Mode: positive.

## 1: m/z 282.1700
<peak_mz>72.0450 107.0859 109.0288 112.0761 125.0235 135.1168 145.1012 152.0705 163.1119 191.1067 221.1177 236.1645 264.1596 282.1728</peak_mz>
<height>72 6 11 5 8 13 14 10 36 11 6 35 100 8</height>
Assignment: Assigned ions: 264.1596 C15H22NO3+, 163.1119 C11H15O+, 72.0450 C3H6NO+. The ion is C15H24NO4+. It comes off at 7.0 min.

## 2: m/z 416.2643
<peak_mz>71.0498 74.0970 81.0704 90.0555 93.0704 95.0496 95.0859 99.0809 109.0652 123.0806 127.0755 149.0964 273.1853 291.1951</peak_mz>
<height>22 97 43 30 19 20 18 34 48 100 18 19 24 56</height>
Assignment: Assigned ions: 123.0806 C8H11O+, 109.0652 C7H9O+, 74.0970 C4H12N+. The ion is C21H38NO7+. It comes off at 7.0 min.

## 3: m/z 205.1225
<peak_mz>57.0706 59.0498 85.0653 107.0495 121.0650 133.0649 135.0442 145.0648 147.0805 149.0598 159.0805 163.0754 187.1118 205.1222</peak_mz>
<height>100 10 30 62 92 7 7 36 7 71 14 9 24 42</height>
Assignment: Main product ions: 149.0598 C9H9O2+, 121.0650 C8H9O+, 107.0495 C7H7O+, 57.0706 C4H9+. The ion is C13H17O2+. It comes off at 7.0 min.

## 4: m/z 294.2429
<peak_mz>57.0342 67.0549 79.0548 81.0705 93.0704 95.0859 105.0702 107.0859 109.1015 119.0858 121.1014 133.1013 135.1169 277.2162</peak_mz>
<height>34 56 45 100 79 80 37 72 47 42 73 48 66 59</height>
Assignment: The ion is C18H32NO2+. It comes off at 7.0 min.

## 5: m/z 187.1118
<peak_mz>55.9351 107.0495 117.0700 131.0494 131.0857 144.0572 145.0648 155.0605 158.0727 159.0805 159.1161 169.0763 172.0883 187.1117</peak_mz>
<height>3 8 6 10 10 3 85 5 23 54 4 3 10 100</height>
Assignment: The ion is C13H15O+. It comes off at 7.0 min.

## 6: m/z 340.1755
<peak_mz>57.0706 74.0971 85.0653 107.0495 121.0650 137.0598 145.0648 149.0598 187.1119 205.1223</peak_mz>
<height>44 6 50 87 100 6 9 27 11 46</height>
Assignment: The ion is C17H26NO6+. It comes off at 7.0 min.

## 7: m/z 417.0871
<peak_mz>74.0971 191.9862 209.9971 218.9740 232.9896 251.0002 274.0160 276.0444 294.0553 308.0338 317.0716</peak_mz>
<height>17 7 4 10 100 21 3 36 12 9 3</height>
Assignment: No confident match or formula. It comes off at 7.0 min.

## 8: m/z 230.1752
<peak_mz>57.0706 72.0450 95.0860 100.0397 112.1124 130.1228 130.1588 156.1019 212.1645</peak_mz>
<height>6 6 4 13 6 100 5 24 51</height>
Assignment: Fragments: 156.1019 C8H14NO2+, 130.1228 C7H16NO+, 112.1124 C7H14N+, 95.0860 C7H11+. C12H23NO3, [M+H]+: Icaridin or an isomer (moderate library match). CCC(C)OC(=O)N1CCCCC1CCO. Compound class: Organoheterocyclic compounds > Piperidines. It comes off at 7.0 min.

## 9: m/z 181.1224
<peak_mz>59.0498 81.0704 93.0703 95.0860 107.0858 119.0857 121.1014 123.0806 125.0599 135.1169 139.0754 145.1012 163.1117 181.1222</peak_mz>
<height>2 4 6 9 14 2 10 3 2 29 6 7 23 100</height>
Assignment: The precursor loses H2O (water) to 163.1117, CH2O2 (formic acid (or H2O + CO)) to 135.1169, C3H6O2 (methyl acetate or propionic acid) to 107.0858. Level 2: Dihydroactinidiolide | C11H16O2 | [M+H]+ | C1(C)(C)CCCC2(C)OC(=O)C=C12. Class: Organoheterocyclic compounds / Benzofurans. It comes off at 7.1 min.

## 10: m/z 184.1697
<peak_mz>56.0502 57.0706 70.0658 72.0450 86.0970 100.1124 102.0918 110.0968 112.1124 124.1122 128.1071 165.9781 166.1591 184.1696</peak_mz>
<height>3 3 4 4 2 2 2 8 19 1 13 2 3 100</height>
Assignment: The ion is C11H22NO+. It comes off at 7.1 min.

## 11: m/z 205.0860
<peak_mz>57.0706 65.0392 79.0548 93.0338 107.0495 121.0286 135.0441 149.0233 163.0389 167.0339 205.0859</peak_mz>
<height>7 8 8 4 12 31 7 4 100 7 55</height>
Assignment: Assigned ions: 163.0389 C9H7O3+, 121.0286 C7H5O2+, 107.0495 C7H7O+, 79.0548 C6H7+. The ion is C12H13O3+. It comes off at 7.1 min.

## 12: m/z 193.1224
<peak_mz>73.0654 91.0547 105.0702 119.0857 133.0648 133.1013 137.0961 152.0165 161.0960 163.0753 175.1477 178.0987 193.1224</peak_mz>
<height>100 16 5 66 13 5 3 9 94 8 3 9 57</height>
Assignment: Assigned ions: 161.0960 C11H13O+, 119.0857 C9H11+, 91.0547 C7H7+, 73.0654 C4H9O+. The ion is C12H17O2+. It comes off at 7.1 min.
Possible structures for C12H16O2 [M+H]+ (probability): 1-[4-(2-methoxypropan-2-yl)phenyl]ethanone, COC(C)(C)c1ccc(C(C)=O)cc1: 0.32 | other: 0.68

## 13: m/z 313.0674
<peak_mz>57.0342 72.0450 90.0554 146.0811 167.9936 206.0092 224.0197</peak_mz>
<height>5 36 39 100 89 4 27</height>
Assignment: Fragments: 167.9936 C7H6NS2+, 146.0811 C6H12NO3+. Likely formula C13H16N2O3S2 ([M+H]+, ion C13H17N2O3S2+). Class: Benzothiazoles. It comes off at 7.1 min.

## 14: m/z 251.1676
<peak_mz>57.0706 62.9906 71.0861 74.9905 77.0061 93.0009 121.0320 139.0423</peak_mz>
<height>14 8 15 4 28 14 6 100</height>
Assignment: Fragments: 139.0423 C4H11O3S+, 93.0009 C2H5O2S+, 77.0061 C2H5OS+, 71.0861 C5H11+, 62.9906 CH3OS+, 57.0706 C4H9+. The ion is C12H27O3S+. It comes off at 7.1 min.

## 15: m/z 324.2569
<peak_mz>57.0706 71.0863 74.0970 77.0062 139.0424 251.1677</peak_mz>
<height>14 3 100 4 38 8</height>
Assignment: No annotation. It comes off at 7.1 min.

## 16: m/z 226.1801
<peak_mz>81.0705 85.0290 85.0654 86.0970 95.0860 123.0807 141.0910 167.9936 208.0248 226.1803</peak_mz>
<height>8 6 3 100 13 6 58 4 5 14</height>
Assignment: Peaks explained: 141.0910 C8H13O2+, 95.0860 C7H11+, 86.0970 C5H12N+, 81.0705 C6H9+. Likely formula C13H23NO2 ([M+H]+, ion C13H24NO2+). It comes off at 7.1 min.

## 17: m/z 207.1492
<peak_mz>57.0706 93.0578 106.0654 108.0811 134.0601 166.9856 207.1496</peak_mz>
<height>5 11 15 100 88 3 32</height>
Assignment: Peaks explained: 134.0601 C8H8NO+, 108.0811 C7H10N+, 106.0654 C7H8N+. Likely formula C12H18N2O ([M+H]+, ion C12H19N2O+). Class: Benzene and substituted derivatives. It comes off at 7.1 min.
Possible structures for C12H18N2O [M+H]+ (probability): 1-methyl-3-(2-methylpropyl)-1-phenylurea, CC(C)CNC(=O)N(C)c1ccccc1: 0.07 | 3-butyl-1-methyl-1-phenylurea, CCCCNC(=O)N(C)c1ccccc1: 0.06 | other: 0.87

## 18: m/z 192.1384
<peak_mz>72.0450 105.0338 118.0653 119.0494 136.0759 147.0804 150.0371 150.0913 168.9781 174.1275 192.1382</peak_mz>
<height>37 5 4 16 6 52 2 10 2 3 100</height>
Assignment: Peaks explained: 150.0913 C9H12NO+, 147.0804 C10H11O+, 119.0494 C8H7O+, 72.0450 C3H6NO+. Likely formula C12H17NO ([M+H]+, ion C12H18NO+). It comes off at 7.2 min.

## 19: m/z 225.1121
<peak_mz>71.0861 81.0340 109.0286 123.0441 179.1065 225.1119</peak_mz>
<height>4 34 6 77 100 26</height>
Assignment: Peaks explained: 179.1065 C11H15O2+, 123.0441 C7H7O2+, 109.0286 C6H5O2+, 81.0340 C5H5O+. Likely formula C12H16O4 ([M+H]+, ion C12H17O4+). It comes off at 7.2 min.

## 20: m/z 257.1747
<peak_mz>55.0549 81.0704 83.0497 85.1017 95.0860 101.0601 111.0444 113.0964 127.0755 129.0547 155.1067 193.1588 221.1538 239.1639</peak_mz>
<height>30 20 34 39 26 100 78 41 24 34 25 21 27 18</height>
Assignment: Fragment formulas: 113.0964 C7H13O+, 111.0444 C6H7O2+, 101.0601 C5H9O2+, 85.1017 C6H13+. The ion is C14H25O4+. It comes off at 7.2 min.

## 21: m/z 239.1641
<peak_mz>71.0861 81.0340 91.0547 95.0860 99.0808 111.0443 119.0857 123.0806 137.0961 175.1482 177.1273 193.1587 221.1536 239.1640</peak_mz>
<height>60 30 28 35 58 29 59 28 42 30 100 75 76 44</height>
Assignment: Fragment formulas: 221.1536 C14H21O2+, 177.1273 C12H17O+. The ion is C14H23O3+. It comes off at 7.2 min.

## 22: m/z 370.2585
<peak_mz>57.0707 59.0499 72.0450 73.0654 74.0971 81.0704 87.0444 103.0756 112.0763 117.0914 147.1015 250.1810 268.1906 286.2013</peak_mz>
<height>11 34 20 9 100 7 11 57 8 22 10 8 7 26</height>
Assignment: Peaks explained: 286.2013 C15H28NO4+, 117.0914 C6H13O2+, 103.0756 C5H11O2+, 74.0971 C4H12N+, 72.0450 C3H6NO+, 59.0499 C3H7O+. The ion is C20H36NO5+. It comes off at 7.2 min.

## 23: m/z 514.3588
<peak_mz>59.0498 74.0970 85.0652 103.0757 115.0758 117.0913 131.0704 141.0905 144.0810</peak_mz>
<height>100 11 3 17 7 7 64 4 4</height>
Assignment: Main product ions: 131.0704 C6H11O3+, 117.0913 C6H13O2+, 103.0757 C5H11O2+, 59.0498 C3H7O+. Likely formula C24H48O10 ([M+NH4]+, ion C24H52NO10+). It comes off at 7.2 min.
Possible structures for C24H48O10 [M+NH4]+ (probability): CC(O)COC(C)COC(C)COC(C)COC(C)COC(C)COC(C)COC(C)C(=O)O (in silico): 0.16 | CC(O)COC(C)COC(C)COC(C)C(=O)OC(C)COC(C)COC(C)COC(C)CO: 0.08 | CC(O)COC(C)COC(C)COC(C)COC(C)COC(C)COC(C)COCCC(=O)O: 0.04 | other: 0.72

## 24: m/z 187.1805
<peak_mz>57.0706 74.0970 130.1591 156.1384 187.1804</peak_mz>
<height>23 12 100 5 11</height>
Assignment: Fragments: 130.1591 C8H20N+, 57.0706 C4H9+. Likely formula C10H22N2O ([M+H]+, ion C10H23N2O+). It comes off at 7.2 min.
Possible structures for C10H22N2O [M+H]+ (probability): 1,1-dibutyl-3-methylurea, CCCCN(CCCC)C(=O)NC: 0.31 | other: 0.69

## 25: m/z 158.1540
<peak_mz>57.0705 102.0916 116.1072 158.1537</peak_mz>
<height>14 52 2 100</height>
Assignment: Fragment formulas: 102.0916 C5H12NO+, 57.0705 C4H9+. Likely formula C9H19NO ([M+H]+, ion C9H20NO+). It comes off at 7.2 min.

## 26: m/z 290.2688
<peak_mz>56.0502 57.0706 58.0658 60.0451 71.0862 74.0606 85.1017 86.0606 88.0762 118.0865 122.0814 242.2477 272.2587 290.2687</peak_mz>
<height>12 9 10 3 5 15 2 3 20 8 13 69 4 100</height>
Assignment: Fragments: 242.2477 C15H32NO+, 88.0762 C4H10NO+, 74.0606 C3H8NO+. Likely formula C16H35NO3 ([M+H]+, ion C16H36NO3+). Class: Organonitrogen compounds. It comes off at 7.2 min.
Possible structures for C16H35NO3 [M+H]+ (probability): N,N-bis(2-hydroxyethyl)dodecan-1-amine oxide, CCCCCCCCCCCC[N+]([O-])(CCO)CCO: 0.49 | other: 0.51

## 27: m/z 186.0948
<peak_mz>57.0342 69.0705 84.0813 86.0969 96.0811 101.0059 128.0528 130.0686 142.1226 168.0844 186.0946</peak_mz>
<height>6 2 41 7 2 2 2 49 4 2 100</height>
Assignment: Main product ions: 130.0686 C6H12NS+, 86.0969 C5H12N+, 84.0813 C5H10N+, 57.0342 C3H5O+. The ion is C9H16NOS+. It comes off at 7.2 min.

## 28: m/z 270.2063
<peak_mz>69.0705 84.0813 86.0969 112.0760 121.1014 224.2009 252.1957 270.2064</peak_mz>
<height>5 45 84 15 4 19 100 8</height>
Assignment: Fragment formulas: 252.1957 C15H26NO2+, 86.0969 C5H12N+, 84.0813 C5H10N+. Likely formula C15H27NO3 ([M+H]+, ion C15H28NO3+). Class: Fatty Acyls. It comes off at 7.3 min.
Possible structures for C15H27NO3 [M+H]+ (probability): 10-oxo-10-piperidin-1-yldecanoic acid, O=C(O)CCCCCCCCC(=O)N1CCCCC1 (in silico): 0.21 | other: 0.79

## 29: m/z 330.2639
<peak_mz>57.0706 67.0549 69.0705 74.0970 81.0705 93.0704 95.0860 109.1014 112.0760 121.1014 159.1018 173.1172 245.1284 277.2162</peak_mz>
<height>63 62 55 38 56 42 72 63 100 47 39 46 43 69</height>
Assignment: Fragment formulas: 277.2162 C18H29O2+, 95.0860 C7H11+, 57.0706 C4H9+. The ion is C18H36NO4+. It comes off at 7.3 min.

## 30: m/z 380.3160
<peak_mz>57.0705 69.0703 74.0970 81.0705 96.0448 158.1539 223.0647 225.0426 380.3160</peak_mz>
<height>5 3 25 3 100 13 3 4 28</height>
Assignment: Assigned ions: 158.1539 C9H20NO+, 96.0448 C5H6NO+, 74.0970 C4H12N+. The ion is C23H42NO3+. It comes off at 7.3 min.

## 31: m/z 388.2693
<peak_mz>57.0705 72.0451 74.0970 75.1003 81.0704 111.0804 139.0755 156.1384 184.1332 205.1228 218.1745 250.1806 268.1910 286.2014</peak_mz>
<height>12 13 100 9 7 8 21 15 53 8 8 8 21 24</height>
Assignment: Main product ions: 184.1332 C10H18NO2+, 74.0970 C4H12N+. Likely formula C20H37NO6 ([M+H]+, ion C20H38NO6+). It comes off at 7.3 min.

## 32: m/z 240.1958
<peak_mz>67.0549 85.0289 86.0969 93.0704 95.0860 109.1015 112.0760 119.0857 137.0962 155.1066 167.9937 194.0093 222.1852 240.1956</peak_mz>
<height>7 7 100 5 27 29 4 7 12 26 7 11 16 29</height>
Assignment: Fragments: 109.1015 C8H13+, 86.0969 C5H12N+. The ion is C14H26NO2+. It comes off at 7.4 min.

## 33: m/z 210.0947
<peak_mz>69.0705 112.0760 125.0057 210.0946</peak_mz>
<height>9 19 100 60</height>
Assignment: Main product ions: 125.0057 C6H5OS+, 112.0760 C6H10NO+, 69.0705 C5H9+. Likely formula C11H15NOS ([M+H]+, ion C11H16NOS+). It comes off at 7.4 min.
Possible structures for C11H15NOS [M+H]+ (probability): (4-methylthiophen-2-yl)-piperidin-1-ylmethanone, Cc1csc(C(=O)N2CCCCC2)c1: 0.16 | (5-methylthiophen-2-yl)-piperidin-1-ylmethanone, Cc1ccc(C(=O)N2CCCCC2)s1: 0.04 | other: 0.80

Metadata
Acquired on: Q Exactive HF
Preparation in this study: Culture supernatant extracted by solid phase extraction (PPL); untargeted LC-MS/MS on Q Exactive HF.
Sample metadata: material: culture supernatant; extract: solid phase extraction (PPL)
Title: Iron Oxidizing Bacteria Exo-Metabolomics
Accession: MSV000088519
